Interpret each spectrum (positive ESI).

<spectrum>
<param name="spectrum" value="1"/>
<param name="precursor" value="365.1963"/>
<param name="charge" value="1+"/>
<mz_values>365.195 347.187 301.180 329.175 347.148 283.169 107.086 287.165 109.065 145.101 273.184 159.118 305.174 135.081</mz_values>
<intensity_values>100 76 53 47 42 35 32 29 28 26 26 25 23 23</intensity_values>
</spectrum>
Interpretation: Fragments: 347.187 C20H27O5+, 329.175 C20H25O4+, 301.180 C19H25O3+, 287.165 C18H23O3+, 283.169 C19H23O2+, 107.086 C8H11+. Likely formula C20H28O6 ([M+H]+, ion C20H29O6+). (p = 0.83). Retention time: 453 s.

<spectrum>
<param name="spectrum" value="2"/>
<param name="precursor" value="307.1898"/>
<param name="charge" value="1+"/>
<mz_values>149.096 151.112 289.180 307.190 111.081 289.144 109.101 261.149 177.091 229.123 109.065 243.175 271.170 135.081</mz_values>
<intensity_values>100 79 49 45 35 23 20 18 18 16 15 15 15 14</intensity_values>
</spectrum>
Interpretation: Ion formula C18H27O4+; adduct and structure open. (p = 1.00). Retention time: 453 s.

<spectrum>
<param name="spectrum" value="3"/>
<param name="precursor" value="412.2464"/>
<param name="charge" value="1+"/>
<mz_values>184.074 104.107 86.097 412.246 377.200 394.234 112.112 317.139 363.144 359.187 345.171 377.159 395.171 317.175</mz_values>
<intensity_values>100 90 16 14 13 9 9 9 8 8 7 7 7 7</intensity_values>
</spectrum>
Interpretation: Level 3: LPC 10:0 | C18H38NO7P | [M+H]+. The spectrum gives chain length, not branching or attachment site. Retention time: 453 s.

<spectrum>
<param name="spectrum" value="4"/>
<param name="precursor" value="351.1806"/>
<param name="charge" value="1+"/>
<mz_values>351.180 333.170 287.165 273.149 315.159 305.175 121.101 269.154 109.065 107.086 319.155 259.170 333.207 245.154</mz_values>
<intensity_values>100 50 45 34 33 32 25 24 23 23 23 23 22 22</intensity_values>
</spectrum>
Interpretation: Main product ions: 333.170 C19H25O5+, 287.165 C18H23O3+, 273.149 C17H21O3+. Likely formula C19H26O6 ([M+H]+, ion C19H27O6+). (p = 0.86). Retention time: 456 s.

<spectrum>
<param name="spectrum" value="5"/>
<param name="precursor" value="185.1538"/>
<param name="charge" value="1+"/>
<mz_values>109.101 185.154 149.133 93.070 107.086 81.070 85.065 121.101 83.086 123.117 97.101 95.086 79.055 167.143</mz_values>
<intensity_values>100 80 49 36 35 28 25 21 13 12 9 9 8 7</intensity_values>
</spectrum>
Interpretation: Main product ions: 149.133 C11H17+, 109.101 C8H13+, 107.086 C8H11+, 93.070 C7H9+, 85.065 C5H9O+, 81.070 C6H9+. Ion formula C11H21O2+; adduct and structure open. (p = 1.00). Retention time: 457 s.

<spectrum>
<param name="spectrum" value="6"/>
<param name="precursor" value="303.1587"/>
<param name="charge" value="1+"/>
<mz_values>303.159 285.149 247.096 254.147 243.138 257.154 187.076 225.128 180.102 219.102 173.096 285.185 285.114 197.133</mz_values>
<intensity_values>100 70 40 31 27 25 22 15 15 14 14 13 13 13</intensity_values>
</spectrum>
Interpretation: Ion formula C18H23O4+; adduct and structure open. (p = 1.00). Retention time: 457 s.

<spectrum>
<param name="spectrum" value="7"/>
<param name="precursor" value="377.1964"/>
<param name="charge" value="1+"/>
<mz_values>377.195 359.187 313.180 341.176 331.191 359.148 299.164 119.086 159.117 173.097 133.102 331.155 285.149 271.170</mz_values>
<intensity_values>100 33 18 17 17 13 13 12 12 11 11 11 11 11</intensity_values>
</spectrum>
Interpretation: Main product ions: 359.187 C21H27O5+, 341.176 C21H25O4+, 313.180 C20H25O3+. Likely formula C21H28O6 ([M+H]+, ion C21H29O6+). (p = 0.93). Retention time: 457 s.

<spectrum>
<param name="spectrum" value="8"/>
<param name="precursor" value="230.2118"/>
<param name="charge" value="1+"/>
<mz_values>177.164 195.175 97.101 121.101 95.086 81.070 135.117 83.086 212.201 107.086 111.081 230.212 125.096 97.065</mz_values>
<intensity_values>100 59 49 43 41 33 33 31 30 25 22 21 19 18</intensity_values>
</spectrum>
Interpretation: Ion formula C13H28NO2+; adduct and structure open. Likely class: Fatty Acyls. (p = 0.99). Retention time: 459 s.

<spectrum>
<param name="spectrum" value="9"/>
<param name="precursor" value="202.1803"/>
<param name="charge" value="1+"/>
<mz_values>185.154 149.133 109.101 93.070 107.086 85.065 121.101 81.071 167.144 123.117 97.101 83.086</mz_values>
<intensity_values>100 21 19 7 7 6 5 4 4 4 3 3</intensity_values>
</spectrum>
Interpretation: Fragment formulas: 185.154 C11H21O2+, 149.133 C11H17+, 109.101 C8H13+, 107.086 C8H11+, 93.070 C7H9+, 85.065 C5H9O+. Ion formula C11H24NO2+; adduct and structure open. (p = 1.00). Retention time: 459 s.

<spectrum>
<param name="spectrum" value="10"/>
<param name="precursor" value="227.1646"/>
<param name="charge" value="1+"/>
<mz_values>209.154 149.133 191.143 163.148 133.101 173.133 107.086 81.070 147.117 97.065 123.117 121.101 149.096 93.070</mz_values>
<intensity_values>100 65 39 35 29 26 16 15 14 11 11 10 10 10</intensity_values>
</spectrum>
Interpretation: Fragment formulas: 209.154 C13H21O2+, 191.143 C13H19O+, 173.133 C13H17+, 163.148 C12H19+, 149.133 C11H17+, 133.101 C10H13+. Ion formula C13H23O3+; adduct and structure open. (p = 1.00). Retention time: 460 s.

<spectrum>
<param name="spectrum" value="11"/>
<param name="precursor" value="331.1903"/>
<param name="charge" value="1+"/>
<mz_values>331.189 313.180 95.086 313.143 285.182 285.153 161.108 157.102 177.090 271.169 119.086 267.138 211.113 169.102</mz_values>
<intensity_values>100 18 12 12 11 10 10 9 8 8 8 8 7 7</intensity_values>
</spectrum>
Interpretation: Ion formula C20H27O4+; adduct and structure open. (p = 1.00). Retention time: 460 s.

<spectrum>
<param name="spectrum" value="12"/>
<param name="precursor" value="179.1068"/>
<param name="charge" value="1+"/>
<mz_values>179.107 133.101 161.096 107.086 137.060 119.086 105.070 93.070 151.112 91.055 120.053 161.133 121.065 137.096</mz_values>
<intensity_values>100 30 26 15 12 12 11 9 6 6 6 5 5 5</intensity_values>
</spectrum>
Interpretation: Ion formula C11H15O2+; adduct and structure open. (p = 1.00). Retention time: 461 s.

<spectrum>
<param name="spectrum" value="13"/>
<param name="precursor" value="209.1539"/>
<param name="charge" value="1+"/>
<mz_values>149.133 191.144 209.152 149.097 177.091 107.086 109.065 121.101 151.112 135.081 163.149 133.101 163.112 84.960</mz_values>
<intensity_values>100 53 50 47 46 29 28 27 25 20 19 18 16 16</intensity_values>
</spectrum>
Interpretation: Ion formula C13H21O2+; adduct and structure open. (p = 1.00). Retention time: 462 s.

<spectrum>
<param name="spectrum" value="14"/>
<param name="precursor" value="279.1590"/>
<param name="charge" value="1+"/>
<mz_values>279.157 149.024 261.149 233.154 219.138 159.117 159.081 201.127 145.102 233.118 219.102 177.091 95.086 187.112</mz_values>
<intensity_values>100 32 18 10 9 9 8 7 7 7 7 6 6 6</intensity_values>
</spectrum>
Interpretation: No confident match or formula. Retention time: 464 s.

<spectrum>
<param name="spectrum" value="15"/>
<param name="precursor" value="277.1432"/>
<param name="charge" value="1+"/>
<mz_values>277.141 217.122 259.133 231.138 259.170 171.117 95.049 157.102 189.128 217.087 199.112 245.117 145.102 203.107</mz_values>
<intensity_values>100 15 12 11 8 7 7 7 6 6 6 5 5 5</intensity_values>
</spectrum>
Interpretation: Fragments: 259.133 C16H19O3+, 231.138 C15H19O2+, 217.122 C14H17O2+, 171.117 C13H15+, 157.102 C12H13+, 95.049 C6H7O+. Level 3: related to the [M+H]+ ion of a known compound, CC(C(=O)O)=C1CCC2(C)CCC(=O)C(C)C2C1=O, with +C (+12.0000 Da). (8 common, 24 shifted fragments) So [M+H]+ of C16H20O4. The scaffold is a hypothesis. Retention time: 467 s.

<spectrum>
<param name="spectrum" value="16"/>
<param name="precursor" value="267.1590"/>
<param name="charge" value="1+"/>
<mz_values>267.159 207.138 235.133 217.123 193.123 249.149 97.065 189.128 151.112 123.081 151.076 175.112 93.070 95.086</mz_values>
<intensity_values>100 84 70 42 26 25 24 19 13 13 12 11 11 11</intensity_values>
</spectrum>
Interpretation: Ion formula C15H23O4+; adduct and structure open. (p = 1.00). Retention time: 467 s.

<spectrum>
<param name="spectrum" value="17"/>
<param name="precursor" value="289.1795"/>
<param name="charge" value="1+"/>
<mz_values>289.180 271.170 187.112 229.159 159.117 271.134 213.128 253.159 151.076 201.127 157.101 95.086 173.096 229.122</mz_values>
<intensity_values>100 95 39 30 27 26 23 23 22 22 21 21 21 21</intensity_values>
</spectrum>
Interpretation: Fragments: 271.170 C18H23O2+, 229.159 C16H21O+, 187.112 C13H15O+, 159.117 C12H15+. Ion formula C18H25O3+; adduct and structure open. (p = 1.00). Retention time: 467 s.

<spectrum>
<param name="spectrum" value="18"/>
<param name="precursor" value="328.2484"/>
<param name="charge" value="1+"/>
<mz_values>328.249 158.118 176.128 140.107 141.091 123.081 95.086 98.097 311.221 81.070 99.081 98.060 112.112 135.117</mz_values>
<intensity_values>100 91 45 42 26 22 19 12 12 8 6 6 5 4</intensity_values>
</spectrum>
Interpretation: C18H33NO4, [M+H]+: CC(C)CC1NC(=O)CCCCCCCC(C)OC(=O)CC1O or an isomer (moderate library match). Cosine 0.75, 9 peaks. Retention time: 470 s.

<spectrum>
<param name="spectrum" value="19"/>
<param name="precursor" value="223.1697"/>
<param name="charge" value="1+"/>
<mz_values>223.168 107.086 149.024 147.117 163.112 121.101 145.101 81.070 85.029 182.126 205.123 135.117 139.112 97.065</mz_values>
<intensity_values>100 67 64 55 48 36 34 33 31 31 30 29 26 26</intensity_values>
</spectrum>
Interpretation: Ion formula C14H23O2+; adduct and structure open. (p = 1.00). Retention time: 472 s.

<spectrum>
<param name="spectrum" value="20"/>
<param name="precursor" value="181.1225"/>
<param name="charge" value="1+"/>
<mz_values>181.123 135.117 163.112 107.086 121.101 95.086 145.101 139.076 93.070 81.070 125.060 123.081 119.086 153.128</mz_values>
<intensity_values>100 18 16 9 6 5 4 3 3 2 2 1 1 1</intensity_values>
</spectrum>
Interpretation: Level 2: Dihydroactinidiolide | C11H16O2 | [M+H]+ | C12(C)CCCC(C)(C)C1=CC(=O)O2. Class: Organoheterocyclic compounds > Benzofurans. Retention time: 472 s.

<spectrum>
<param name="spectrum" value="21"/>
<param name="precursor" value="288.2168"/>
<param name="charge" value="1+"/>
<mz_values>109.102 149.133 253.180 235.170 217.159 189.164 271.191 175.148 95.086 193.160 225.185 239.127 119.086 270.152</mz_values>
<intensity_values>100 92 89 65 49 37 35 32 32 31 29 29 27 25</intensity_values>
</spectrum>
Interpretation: Likely formula C15H26O4 ([M+NH4]+, ion C15H30NO4+). (p = 0.94). Retention time: 472 s.

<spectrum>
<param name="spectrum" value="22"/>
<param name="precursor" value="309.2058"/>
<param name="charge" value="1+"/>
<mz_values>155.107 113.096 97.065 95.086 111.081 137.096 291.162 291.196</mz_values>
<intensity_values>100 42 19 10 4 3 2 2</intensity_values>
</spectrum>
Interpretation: Ion formula C18H29O4+; adduct and structure open. Likely class: Organooxygen compounds. (p = 0.99). Retention time: 473 s.

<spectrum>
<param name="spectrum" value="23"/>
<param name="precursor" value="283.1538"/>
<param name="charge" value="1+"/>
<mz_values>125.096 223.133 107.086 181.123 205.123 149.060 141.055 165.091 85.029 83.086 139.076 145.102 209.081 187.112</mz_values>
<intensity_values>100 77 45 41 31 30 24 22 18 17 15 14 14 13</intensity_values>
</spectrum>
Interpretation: Ion formula C15H23O5+; adduct and structure open. (p = 1.00). Retention time: 477 s.

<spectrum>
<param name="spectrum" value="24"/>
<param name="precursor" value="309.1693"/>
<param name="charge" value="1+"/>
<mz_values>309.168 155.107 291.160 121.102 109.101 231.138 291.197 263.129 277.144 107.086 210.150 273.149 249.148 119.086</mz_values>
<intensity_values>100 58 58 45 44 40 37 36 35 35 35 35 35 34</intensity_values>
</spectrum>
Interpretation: No confident match or formula. Retention time: 478 s.

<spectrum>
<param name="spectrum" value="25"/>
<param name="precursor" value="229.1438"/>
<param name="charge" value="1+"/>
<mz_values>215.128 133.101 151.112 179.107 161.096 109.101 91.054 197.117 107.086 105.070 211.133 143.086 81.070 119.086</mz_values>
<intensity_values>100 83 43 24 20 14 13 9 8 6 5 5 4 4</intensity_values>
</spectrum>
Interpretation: Likely formula C12H20O4 ([M+H]+, ion C12H21O4+). (p = 0.99). Retention time: 479 s.

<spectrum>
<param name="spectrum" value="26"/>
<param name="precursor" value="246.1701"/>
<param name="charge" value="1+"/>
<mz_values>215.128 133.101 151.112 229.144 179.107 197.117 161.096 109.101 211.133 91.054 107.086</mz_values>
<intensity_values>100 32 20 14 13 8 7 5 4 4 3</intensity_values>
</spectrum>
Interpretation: Fragments: 229.144 C12H21O4+, 215.128 C11H19O4+, 197.117 C11H17O3+, 179.107 C11H15O2+, 151.112 C10H15O+, 133.101 C10H13+. Ion formula C12H24NO4+; adduct and structure open. (p = 1.00). Retention time: 480 s.

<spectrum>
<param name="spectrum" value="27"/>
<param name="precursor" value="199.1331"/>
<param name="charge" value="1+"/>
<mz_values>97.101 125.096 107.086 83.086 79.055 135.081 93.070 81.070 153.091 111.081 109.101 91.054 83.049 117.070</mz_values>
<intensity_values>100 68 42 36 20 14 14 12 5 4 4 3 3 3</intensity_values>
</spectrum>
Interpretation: Ion formula C11H19O3+; adduct and structure open. (p = 1.00). Retention time: 480 s.

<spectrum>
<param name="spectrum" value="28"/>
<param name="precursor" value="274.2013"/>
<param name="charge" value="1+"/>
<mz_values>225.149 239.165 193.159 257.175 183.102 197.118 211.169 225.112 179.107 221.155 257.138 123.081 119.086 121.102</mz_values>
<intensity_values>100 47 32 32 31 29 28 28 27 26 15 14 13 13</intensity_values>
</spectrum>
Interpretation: Fragment formulas: 257.175 C14H25O4+, 239.165 C14H23O3+, 225.149 C13H21O3+, 211.169 C13H23O2+, 197.118 C11H17O3+, 193.159 C13H21O+. Likely formula C14H24O4 ([M+NH4]+, ion C14H28NO4+). (p = 0.94). Retention time: 480 s.

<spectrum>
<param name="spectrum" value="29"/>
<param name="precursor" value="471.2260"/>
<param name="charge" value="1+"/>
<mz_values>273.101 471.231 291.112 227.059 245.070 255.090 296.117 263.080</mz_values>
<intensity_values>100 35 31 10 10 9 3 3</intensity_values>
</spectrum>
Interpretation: Not annotated. Retention time: 481 s.

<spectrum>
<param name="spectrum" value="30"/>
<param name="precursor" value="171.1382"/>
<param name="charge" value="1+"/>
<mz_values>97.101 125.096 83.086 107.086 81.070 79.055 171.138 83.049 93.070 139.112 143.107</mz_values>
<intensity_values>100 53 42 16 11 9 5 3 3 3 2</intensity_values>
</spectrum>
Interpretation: Ion formula C10H19O2+; adduct and structure open. Likely class: Fatty Acyls. May be an in-source fragment. (p = 1.00). Retention time: 482 s.

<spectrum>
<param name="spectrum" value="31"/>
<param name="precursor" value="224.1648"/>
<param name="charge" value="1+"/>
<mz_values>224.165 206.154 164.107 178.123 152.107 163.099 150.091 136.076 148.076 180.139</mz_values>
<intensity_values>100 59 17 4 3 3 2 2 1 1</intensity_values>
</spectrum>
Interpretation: Ion formula C13H22NO2+; adduct and structure open. (p = 1.00). Retention time: 483 s.

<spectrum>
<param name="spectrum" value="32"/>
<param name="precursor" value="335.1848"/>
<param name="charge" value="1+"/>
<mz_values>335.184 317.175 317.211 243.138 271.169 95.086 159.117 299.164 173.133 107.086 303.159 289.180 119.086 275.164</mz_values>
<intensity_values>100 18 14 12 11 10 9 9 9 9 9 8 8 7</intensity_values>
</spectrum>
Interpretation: Ion formula C19H27O5+; adduct and structure open. (p = 1.00). Retention time: 485 s.

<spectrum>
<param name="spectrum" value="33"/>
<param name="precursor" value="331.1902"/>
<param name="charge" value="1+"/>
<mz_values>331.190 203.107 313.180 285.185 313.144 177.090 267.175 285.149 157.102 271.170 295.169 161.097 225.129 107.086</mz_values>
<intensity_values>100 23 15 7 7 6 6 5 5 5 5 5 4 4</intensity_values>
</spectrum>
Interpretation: Ion formula C20H27O4+; adduct and structure open. (p = 0.98). Retention time: 486 s.

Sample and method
Source given for the study: environmental samples
Instrument: Q-Exactive
Preparation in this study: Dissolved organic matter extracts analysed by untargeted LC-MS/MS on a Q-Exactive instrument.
Method: Q-Exactive LC-MS/MS
Material: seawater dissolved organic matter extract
Study: DOM Scripps Pier - 02162016
